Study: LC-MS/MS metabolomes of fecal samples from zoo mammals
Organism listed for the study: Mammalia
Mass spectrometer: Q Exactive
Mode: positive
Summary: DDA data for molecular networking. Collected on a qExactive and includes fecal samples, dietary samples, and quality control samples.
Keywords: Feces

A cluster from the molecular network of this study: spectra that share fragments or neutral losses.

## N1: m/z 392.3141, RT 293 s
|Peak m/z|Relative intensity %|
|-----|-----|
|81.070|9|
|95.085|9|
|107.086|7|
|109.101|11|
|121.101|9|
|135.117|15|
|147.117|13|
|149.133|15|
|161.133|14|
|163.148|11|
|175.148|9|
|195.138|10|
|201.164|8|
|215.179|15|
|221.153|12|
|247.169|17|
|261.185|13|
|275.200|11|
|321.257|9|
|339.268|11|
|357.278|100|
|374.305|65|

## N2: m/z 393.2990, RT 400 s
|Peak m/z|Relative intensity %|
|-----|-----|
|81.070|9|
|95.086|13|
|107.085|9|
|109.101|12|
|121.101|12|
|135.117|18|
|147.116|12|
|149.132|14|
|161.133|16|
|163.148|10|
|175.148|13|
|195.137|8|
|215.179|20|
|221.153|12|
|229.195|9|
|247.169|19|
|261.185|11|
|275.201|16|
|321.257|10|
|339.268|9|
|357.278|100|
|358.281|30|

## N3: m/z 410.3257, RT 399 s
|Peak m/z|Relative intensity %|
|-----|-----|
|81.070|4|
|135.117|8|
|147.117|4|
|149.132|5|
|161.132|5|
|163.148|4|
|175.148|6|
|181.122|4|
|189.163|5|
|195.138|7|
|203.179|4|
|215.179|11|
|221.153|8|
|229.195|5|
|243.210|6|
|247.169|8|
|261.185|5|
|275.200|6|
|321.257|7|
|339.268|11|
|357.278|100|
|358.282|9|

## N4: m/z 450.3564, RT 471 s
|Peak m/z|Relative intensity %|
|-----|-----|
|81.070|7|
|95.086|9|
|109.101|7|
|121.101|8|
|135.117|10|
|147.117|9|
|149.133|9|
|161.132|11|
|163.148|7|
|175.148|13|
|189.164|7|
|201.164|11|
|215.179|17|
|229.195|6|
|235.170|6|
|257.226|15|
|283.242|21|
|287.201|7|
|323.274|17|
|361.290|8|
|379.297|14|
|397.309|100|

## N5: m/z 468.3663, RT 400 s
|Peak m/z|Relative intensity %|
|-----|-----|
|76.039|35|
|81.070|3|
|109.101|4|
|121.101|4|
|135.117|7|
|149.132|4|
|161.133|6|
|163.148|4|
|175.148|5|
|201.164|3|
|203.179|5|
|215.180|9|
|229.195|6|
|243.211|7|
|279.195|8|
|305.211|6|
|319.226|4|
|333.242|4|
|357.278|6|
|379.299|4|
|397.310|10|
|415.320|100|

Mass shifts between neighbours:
N3 vs N2: delta m/z 17.027, +H3N
N3 vs N1: delta m/z 18.012, +H2O
N5 vs N3: delta m/z 58.041, +C3H6O
N4 vs N3: delta m/z 40.031, +C3H4

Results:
N3: [M+NH4]+ of C24H40O4: ChenoDeoxyCholic acid, CC(CCC(=O)O)C1CCC2C3C(O)CC4CC(O)CCC4(C)C3CCC12C, or an isomer much like it. Class: Steroids and steroid derivatives.
N2: [M+H]+, C24H40O4, CC(CCC(=O)O)C1CCC2C3CCC4CC(O)CCC4(C)C3CC(O)C12C, Deoxycholic acid [level 2] Ambiguous: CC(CCC(=O)O)C1CCC2C3CCC4C(O)C(O)CCC4(C)C3CCC12C fits too. (Lipids and lipid-like molecules > Steroids and steroid derivatives)
N1: Ion formula C24H42NO3+; adduct and structure open. Class: Steroids and steroid derivatives.
N5: Ion formula C27H50NO5+; adduct and structure open. Class: Steroids and steroid derivatives.
N4: Ion formula C27H48NO4+; adduct and structure open. Class: Steroids and steroid derivatives.
